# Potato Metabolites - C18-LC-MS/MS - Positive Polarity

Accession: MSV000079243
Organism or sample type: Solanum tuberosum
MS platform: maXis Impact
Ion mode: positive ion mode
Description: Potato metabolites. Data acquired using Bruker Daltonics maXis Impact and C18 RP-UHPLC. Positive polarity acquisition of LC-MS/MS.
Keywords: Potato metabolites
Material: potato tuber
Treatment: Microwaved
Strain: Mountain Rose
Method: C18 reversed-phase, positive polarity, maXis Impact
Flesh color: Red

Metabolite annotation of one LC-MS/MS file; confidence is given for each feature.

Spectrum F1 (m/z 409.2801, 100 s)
87.098 60
100.076 355 C5H10NO+
123.043 210
133.065 81 C9H9O+
164.070 64 C9H10NO2+
165.052 118
166.056 61
171.149 425 C9H19N2O+
222.112 999 C12H16NO3+
222.180 65 C9H24N3O3+
223.119 82 C10H15N4O2+
293.185 571 C16H25N2O3+
322.184 64
409.282 108 precursor
What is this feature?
Likely formula C21H36N4O4 ([M+H]+, ion C21H37N4O4+). Class: Phenols. (p = 0.93).
Possible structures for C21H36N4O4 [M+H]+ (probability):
  20% CC(=O)NCCCNCCCCNCCCNC(=O)CCc1ccc(O)c(O)c1 (in silico)
  3% CC(=O)NCCCNCCCCN(CCCN)C(=O)CCc1ccc(O)c(O)c1 (in silico)
  77% something else

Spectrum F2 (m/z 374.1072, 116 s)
80.893 49
85.030 50
95.014 90
101.020 54
103.033 50
106.029 316 C6H4NO+
113.023 152 C5H5O3+
124.039 999 C6H6NO2+
125.043 126
141.019 321 C6H5O4+
180.065 181 C9H10NO3+
198.076 981 C9H12NO4+
199.080 221
212.092 68 C10H14NO4+
Which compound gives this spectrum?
Likely formula C15H19NO10 ([M+H]+, ion C15H20NO10+). Class: Organooxygen compounds. (p = 0.92).
Possible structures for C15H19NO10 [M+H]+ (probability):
  15% O=C(OCC(O)COC1OC(C(=O)O)C(O)C(O)C1O)c1cccnc1 (in silico)
  6% O=C(OCC(CO)OC1OC(C(=O)O)C(O)C(O)C1O)c1cccnc1 (in silico)
  79% something else

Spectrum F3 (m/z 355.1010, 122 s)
93.031 55
117.036 53
122.006 132
130.051 77
131.047 45
135.044 299 C8H7O2+
139.036 49
145.030 294
160.007 65
163.038 999 C9H7O3+
164.040 80
168.013 51
177.033 182
208.009 44
What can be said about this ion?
The ion is C16H19O9+. Class: Cinnamic acids and derivatives. (p = 1.00).
Possible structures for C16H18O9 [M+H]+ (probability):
  10% Chlorogenic Acid, O=C(C=Cc1ccc(O)c(O)c1)OC1CC(O)(C(=O)O)CC(O)C1O
  4% O=C(C=Cc1ccc(O)c(O)c1)OC1CC(O)CC(O)(C(=O)O)C1O
  4% Cryptochlorogenic acid, O=C(C=Cc1ccc(O)c(O)c1)OC1C(O)CC(O)(C(=O)O)CC1O
  82% something else

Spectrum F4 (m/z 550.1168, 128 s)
95.027 55
96.009 25
97.030 122
98.032 30
112.051 999
113.039 56 C9H5+
113.054 61
126.056 28
152.058 35
193.045 22
209.058 23
216.123 23
227.067 145
228.069 33
Which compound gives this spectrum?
The ion is C18H25N5O13P+. Class: Pyrimidine nucleotides. (p = 0.99)

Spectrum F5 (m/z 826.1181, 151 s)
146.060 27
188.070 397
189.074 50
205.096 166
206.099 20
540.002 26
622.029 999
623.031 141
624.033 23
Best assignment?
No annotation.

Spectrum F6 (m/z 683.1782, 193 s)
185.044 29
187.069 29
191.027 43
353.083 999
354.086 209
355.082 53 C19H15O7+
373.178 28
460.760 32
540.005 64
558.005 28
621.935 27
622.028 681
623.034 89
681.327 26
Identity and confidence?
The ion is C28H36NaO18+. Class: Organooxygen compounds. (p = 0.97)

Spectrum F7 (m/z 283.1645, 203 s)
120.080 100 C8H10N+
126.092 36
138.031 137 C7H6O3+•
139.038 80
152.044 60
153.055 999 C8H9O3+
154.057 83
155.053 53
163.035 41
170.975 50
194.085 35
195.062 105
248.127 45 C14H18NO3+
266.135 158
Best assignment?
Likely formula C14H22N2O4 ([M+H]+, ion C14H23N2O4+). (p = 0.95)

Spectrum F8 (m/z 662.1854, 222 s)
130.050 53 C5H8NO3+
144.011 44 C5H6NO2S+
162.022 431 C5H8NO3S+
163.039 550 C9H7O3+
164.042 47
179.048 999
180.050 102
181.046 55 C4H9N2O6+
233.058 403
245.058 81
291.065 56
308.091 890
309.094 101
662.189 86 precursor
Which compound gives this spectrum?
The ion is C26H36N3O15S+. Class: Carboxylic acids and derivatives. (p = 0.92)

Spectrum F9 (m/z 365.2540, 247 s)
84.083 84
112.112 528 C7H14N+
113.116 61
120.082 128
129.102 68 C6H13N2O+
129.138 210 C7H17N2+
135.045 59
145.029 55 C9H5O2+
163.039 756 C9H7O3+
164.042 129
177.054 83 C10H9O3+
220.096 999 C12H14NO3+
221.102 130
291.169 289 C16H23N2O3+
What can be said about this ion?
Likely formula C19H32N4O3 ([M+H]+, ion C19H33N4O3+). (p = 0.98).
Possible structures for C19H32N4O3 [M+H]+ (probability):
  21% COC(=O)c1ccc(C(=O)NCCCNCCCCNCCCN)cc1
  15% NCCCNCCCCNCCCNC(=O)C=Cc1ccc(O)c(O)c1 (in silico)
  64% something else

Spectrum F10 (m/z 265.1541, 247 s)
84.083 28
89.040 86
107.050 26
112.113 136 C7H14N+
117.034 223 C8H5O+
129.139 27
135.044 321 C8H7O2+
136.047 29
145.028 315 C9H5O2+
146.031 36
163.039 999 C9H7O3+
164.042 105
177.054 101 C10H9O3+
220.096 179 C12H14NO3+
Identity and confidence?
Likely formula C14H20N2O3 ([M+H]+, ion C14H21N2O3+). Class: Cinnamic acids and derivatives. (p = 0.96).
Possible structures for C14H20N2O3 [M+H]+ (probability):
  21% N-(5-aminopentyl)-3-(3,4-dihydroxyphenyl)prop-2-enamide, NCCCCCNC(=O)C=Cc1ccc(O)c(O)c1 (in silico)
  79% something else

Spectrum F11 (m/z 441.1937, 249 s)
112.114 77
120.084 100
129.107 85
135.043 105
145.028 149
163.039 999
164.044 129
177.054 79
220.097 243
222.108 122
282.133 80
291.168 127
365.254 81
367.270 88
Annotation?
Not annotated.

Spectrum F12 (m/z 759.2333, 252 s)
121.028 760 C7H5O2+
122.033 74
129.055 53 C6H9O3+
163.041 145
271.058 285 C15H11O5+
289.070 999 C15H13O6+
290.073 136
291.075 67
313.069 139 C17H13O6+
355.076 58
403.159 84 C18H27O10+
417.113 64 C28H17O4+
433.107 76
622.029 56
What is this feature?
Likely formula C33H42O20 ([M+H]+, ion C33H43O20+). Class: Flavonoids. (p = 0.95)

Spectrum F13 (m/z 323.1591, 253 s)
89.041 53
91.055 55 C7H7+
103.055 63 C8H7+
117.033 294 C8H5O+
120.084 46
129.105 68
140.087 47
145.028 999 C9H5O2+
146.033 115
149.059 110 C9H9O2+
177.054 894 C10H9O3+
178.059 170
179.060 47
209.101 46
What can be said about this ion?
Likely formula C16H22N2O5 ([M+H]+, ion C16H23N2O5+). (p = 0.74)

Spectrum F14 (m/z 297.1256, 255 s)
86.096 74 C5H12N+
96.938 73
103.055 158 C8H7+
109.993 79
116.076 70
117.081 82
118.034 70
120.080 999 C8H10N+
121.085 233
129.120 70
145.068 70 C7H13OS+
160.958 73
175.051 106
185.063 71 C9H13O2S+
Best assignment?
Likely formula C14H20N2O3S ([M+H]+, ion C14H21N2O3S+). Class: Carboxylic acids and derivatives. (p = 0.90).
Possible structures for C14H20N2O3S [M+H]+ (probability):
  21% H-Phe-Met-OH, CSCCC(NC(=O)C(N)Cc1ccccc1)C(=O)O
  79% something else

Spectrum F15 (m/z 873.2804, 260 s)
107.050 81 C7H7O+
139.039 346 C7H7O3+
140.042 54
145.048 22
149.060 114 C9H9O2+
156.076 29
169.049 27
215.141 52
259.086 25
271.058 44
275.091 999 C15H15O5+
276.095 145
277.092 33
401.085 40
What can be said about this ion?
The ion is C42H49O20+. (p = 0.98).
Possible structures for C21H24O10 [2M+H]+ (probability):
  30% OCC1OC(Oc2cc(O)c3c(c2)OC(c2ccc(O)cc2)C(O)C3)C(O)C(O)C1O
  11% OCC1OC(Oc2cc(O)cc3c2CC(O)C(c2ccc(O)cc2)O3)C(O)C(O)C1O
  3% O=C(Cc1ccc(O)cc1)Cc1c(O)cc(O)cc1OC1OC(CO)C(O)C(O)C1O
  56% something else

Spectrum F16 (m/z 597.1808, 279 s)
85.029 32
121.028 999 C7H5O2+
122.032 108
129.056 44 C6H9O3+
129.100 35
136.075 30
147.043 29
187.037 46
271.059 296 C15H11O5+
272.062 42
289.070 685 C15H13O6+
290.072 193
313.071 62 C17H13O6+
381.095 27
What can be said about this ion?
The ion is C27H33O15+. (p = 1.00)

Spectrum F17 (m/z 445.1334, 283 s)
117.033 73 C8H5O+
120.079 27
129.103 22
141.018 26
145.029 352 C9H5O2+
146.032 32
149.060 49 C9H9O2+
177.055 999 C10H9O3+
178.058 122
What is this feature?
Likely formula C19H24O12 ([M+H]+, ion C19H25O12+). Class: Organooxygen compounds. (p = 0.99)

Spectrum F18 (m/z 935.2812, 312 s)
121.029 479 C7H5O2+
177.055 975 C10H9O3+
178.057 118
243.100 98
271.060 564 C15H11O5+
272.063 121
287.090 73 C16H15O5+
289.070 999 C15H13O6+
290.072 148
313.069 68 C17H13O6+
323.112 728 C16H19O7+
324.115 137
433.111 112 C21H21O10+
755.219 76 C37H39O17+
Which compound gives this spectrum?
Likely formula C43H50O23 ([M+H]+, ion C43H51O23+). (p = 0.90).
Possible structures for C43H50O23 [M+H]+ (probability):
  16% COc1cc(C=CC(=O)OC2C(C)OC(OCC3OC(OC4=C(c5ccc(O)c(O)c5)OC5=CC(O)C=C(OC6OC(CO)C(O)C(O)C6O)C5=C4)C(O)C(O)C3O)C(O)C2O)ccc1O (in silico)
  84% something else

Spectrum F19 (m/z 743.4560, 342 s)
127.039 220 C6H7O3+
136.075 130
145.050 270 C6H9O4+
163.058 166
201.122 116
213.162 143 C16H21+
253.193 161
255.210 360 C19H27+
256.214 125
273.221 119 C19H29O+
383.330 999 C27H43O+
384.332 264
401.339 586 C27H45O2+
545.386 120 C33H53O6+
What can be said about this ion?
The ion is C39H67O13+. Class: Steroids and steroid derivatives. (p = 0.99)

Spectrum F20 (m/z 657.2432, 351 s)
145.064 117 C10H9O+
162.054 133 C9H8NO2+
201.054 102 C12H9O3+
265.087 104 C17H13O3+
270.111 210 C16H16NO3+
293.081 207 C18H13O4+
307.097 312 C19H15O4+
325.106 999 C19H17O5+
326.109 176
351.085 588 C20H15O6+
352.089 205
380.112 246 C21H18NO6+
460.176 207 C27H26NO6+
486.153 228 C28H24NO7+
Best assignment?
Likely formula C36H36N2O10 ([M+H]+, ion C36H37N2O10+). (p = 0.98).
Possible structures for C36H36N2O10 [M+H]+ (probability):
  20% COc1cc(C2Oc3c(OC)cc(C=CC(=O)NCC(O)c4ccc(O)cc4)cc3C2C(=O)NCC(O)c2ccc(O)cc2)ccc1O (in silico)
  80% something else

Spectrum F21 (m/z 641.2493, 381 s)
121.065 112 C8H9O+
129.101 115
164.077 94
177.055 107 C10H9O3+
201.052 237
270.111 106 C16H16NO3+
293.080 260 C18H13O4+
307.096 289 C19H15O4+
325.104 999 C14H17N2O7+
326.108 102
351.084 678 C15H15N2O8+
352.084 130
380.110 191 C18H20O9+•
462.189 194 C27H28NO6+
What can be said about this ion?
Likely formula C36H36N2O9 ([M+H]+, ion C36H37N2O9+). Class: 2-arylbenzofuran flavonoids. (p = 0.95).
Possible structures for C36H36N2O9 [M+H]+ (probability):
  15% COc1cc(C2Oc3c(OC)cc(C=CC(=O)NCCc4ccc(O)cc4)cc3C2C(=O)NCC(O)c2ccc(O)cc2)ccc1O (in silico)
  85% something else
